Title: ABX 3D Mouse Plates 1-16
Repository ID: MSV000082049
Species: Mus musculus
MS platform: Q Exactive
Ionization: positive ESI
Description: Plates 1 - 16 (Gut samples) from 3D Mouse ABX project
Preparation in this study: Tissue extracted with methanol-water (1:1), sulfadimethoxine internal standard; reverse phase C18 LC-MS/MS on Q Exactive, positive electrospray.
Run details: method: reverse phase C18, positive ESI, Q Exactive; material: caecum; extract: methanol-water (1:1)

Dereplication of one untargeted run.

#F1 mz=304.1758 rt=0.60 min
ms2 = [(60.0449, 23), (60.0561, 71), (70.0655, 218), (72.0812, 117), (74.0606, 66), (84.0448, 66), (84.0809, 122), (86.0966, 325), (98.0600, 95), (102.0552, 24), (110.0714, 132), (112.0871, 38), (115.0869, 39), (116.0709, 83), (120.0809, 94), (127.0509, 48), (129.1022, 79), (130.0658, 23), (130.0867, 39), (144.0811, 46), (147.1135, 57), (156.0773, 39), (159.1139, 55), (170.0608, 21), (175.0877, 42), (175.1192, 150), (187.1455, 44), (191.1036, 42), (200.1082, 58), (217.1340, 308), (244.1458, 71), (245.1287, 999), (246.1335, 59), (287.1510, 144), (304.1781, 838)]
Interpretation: C15H22N5O2+; most likely C15H21N5O2 as [M+H]+. No structure assigned. Class: Carboxylic acids and derivatives.
Chance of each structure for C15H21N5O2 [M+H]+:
- 0.53 N=C(N)NCCCC1NC(=O)C(Cc2ccccc2)NC1=O
- 0.03 CC1(CCNC(=N)N)NC(=O)C(Cc2ccccc2)NC1=O (in silico)
- 0.44 something else

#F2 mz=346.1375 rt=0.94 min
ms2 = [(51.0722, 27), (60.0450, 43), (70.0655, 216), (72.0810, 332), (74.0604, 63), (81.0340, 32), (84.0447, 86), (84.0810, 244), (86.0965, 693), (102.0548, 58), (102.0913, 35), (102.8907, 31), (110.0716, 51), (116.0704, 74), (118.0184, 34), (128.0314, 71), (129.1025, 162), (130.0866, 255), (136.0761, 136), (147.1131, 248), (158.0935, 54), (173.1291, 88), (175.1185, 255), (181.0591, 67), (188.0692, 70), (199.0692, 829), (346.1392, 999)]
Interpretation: C15H21N3NaO5+; most likely C15H21N3O5 as [M+Na]+. No structure assigned.
Chance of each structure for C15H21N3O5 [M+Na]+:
- 0.13 Ser-Ala-Phe, CC(NC(=O)C(N)CO)C(=O)NC(Cc1ccccc1)C(=O)O
- 0.05 Ala-Ser-Phe, CC(N)C(=O)NC(CO)C(=O)NC(Cc1ccccc1)C(=O)O
- 0.82 something else

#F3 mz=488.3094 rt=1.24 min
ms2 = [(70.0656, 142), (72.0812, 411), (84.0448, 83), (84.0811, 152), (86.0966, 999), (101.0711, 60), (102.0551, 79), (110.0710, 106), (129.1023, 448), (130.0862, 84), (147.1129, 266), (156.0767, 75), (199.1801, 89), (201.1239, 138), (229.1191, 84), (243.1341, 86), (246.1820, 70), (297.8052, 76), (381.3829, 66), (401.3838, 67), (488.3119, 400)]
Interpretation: C22H42N5O7+; most likely C22H41N5O7 as [M+H]+. No structure assigned. Class: Polypeptides.

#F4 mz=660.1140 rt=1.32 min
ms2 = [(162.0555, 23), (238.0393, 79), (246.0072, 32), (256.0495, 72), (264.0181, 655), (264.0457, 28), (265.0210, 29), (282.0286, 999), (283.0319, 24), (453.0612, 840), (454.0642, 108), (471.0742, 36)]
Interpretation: No confident match or formula.

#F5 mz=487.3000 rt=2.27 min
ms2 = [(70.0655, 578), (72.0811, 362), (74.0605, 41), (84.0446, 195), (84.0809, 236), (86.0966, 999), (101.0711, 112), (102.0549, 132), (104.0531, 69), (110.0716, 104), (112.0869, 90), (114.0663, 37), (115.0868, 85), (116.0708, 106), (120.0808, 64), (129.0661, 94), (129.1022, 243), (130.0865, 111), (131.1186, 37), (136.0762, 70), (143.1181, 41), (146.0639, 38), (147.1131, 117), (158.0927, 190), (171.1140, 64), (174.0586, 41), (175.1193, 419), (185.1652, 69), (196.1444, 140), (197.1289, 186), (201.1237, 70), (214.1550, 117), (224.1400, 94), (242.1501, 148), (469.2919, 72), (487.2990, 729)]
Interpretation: C20H39N8O6+; most likely C20H38N8O6 as [M+H]+. No structure assigned. Class: Polypeptides.

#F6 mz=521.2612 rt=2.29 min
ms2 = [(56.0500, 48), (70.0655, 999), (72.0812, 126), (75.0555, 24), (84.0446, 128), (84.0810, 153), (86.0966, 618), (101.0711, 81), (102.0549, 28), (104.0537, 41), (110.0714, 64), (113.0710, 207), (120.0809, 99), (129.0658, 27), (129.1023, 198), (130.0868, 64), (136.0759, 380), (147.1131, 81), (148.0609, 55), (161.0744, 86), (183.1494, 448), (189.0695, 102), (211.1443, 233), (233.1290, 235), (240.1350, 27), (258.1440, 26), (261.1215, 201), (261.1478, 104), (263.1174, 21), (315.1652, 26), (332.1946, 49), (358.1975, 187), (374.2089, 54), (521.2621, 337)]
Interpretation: C25H37N4O8+; most likely C25H36N4O8 as [M+H]+. No structure assigned. Class: Polypeptides.
Chance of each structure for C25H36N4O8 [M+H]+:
- 0.15 CCC(C)C(NC(=O)C1CCCN1C(=O)C(N)Cc1ccc(O)cc1)C(=O)NC(CCC(=O)O)C(=O)O (in silico)
- 0.05 CC(C)CC(NC(=O)C1CCCN1C(=O)C(N)Cc1ccc(O)cc1)C(=O)NC(CCC(=O)O)C(=O)O (in silico)
- 0.80 something else

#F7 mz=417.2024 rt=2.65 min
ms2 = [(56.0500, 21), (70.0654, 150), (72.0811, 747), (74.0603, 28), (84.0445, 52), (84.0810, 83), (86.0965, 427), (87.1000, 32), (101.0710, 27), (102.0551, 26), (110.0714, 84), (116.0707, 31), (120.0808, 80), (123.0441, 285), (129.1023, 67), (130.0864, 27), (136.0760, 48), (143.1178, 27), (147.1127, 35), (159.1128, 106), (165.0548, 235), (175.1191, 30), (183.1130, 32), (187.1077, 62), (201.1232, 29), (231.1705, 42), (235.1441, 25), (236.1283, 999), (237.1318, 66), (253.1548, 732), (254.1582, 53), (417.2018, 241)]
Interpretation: C22H29N2O6+; most likely C22H28N2O6 as [M+H]+. No structure assigned. Class: Phenols.
Chance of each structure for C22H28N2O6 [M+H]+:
- 0.20 O=C(CCc1ccc(O)c(O)c1)NCCCCNC(=O)CCc1ccc(O)c(O)c1 (in silico)
- 0.04 O=C(CCc1ccc(O)cc1O)NCCCCNC(=O)CCc1ccc(O)cc1O
- 0.76 something else

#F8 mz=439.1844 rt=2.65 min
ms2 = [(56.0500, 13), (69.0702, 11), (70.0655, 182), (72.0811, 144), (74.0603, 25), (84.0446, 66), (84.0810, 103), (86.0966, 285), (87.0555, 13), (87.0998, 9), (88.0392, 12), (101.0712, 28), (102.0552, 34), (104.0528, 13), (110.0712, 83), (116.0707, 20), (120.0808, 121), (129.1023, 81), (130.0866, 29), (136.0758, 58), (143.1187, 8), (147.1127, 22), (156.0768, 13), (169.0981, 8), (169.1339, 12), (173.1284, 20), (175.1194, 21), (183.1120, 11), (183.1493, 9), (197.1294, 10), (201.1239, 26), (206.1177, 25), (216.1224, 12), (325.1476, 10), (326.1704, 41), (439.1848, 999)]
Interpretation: C22H28N2NaO6+; most likely C22H28N2O6 as [M+Na]+. No structure assigned. Class: Phenols. This ion alone may not settle the call.

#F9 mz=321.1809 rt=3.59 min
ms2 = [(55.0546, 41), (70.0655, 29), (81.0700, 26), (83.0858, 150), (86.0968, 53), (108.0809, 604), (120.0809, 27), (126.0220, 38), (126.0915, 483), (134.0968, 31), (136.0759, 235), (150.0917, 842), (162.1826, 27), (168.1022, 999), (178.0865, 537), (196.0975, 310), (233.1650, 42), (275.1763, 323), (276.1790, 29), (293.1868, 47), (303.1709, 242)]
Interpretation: C17H25N2O4+; most likely C17H24N2O4 as [M+H]+. No structure assigned.

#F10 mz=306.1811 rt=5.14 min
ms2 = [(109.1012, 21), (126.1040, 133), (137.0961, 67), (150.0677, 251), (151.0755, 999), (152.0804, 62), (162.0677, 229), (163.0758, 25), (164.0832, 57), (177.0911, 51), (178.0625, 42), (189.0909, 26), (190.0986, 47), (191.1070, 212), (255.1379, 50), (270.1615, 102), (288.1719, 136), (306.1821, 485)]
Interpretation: Ion C16H24N3O3+; neutral C16H23N3O3, RDBE 7; structure open.

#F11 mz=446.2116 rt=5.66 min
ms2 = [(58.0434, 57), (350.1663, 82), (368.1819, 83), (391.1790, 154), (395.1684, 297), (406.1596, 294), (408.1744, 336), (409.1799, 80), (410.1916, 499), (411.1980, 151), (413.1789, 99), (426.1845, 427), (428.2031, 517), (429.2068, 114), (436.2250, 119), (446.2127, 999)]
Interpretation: C31H28NO2+ fits the precursor and fragments; [M+H]+ of C31H27NO2. Structure not assigned.

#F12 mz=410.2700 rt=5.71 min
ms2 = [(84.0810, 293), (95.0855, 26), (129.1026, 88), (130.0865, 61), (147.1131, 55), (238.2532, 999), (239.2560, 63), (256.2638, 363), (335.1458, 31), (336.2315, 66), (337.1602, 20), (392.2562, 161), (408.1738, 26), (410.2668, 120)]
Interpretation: Formula only (level 4): C26H35NO3, [M+H]+.

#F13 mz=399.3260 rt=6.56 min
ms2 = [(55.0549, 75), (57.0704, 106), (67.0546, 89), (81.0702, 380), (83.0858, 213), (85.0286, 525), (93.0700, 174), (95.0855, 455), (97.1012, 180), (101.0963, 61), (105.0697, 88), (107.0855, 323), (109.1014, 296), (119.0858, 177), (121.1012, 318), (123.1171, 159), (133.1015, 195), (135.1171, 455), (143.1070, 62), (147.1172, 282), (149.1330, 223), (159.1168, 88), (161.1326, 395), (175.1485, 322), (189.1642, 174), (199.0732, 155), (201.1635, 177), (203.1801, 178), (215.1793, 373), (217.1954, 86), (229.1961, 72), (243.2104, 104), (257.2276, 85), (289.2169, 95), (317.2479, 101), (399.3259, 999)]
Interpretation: Ion formula C27H43O2+; adduct and structure open. Class: Steroids and steroid derivatives.
Chance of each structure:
- 0.06 3-hydroxy-5-cholestenoic acid, CC(CCCC(C)C1CCC2C3CC=C4CC(O)CCC4(C)C3CCC12C)C(=O)O as [M+H-H2O]+
- 0.06 3beta,7beta-Dihydroxy-5beta-cholestan-26-oic acid, CC(CCCC(C)C1CCC2C3C(O)CC4CC(O)CCC4(C)C3CCC12C)C(=O)O as [M+H-2H2O]+
- 0.88 something else
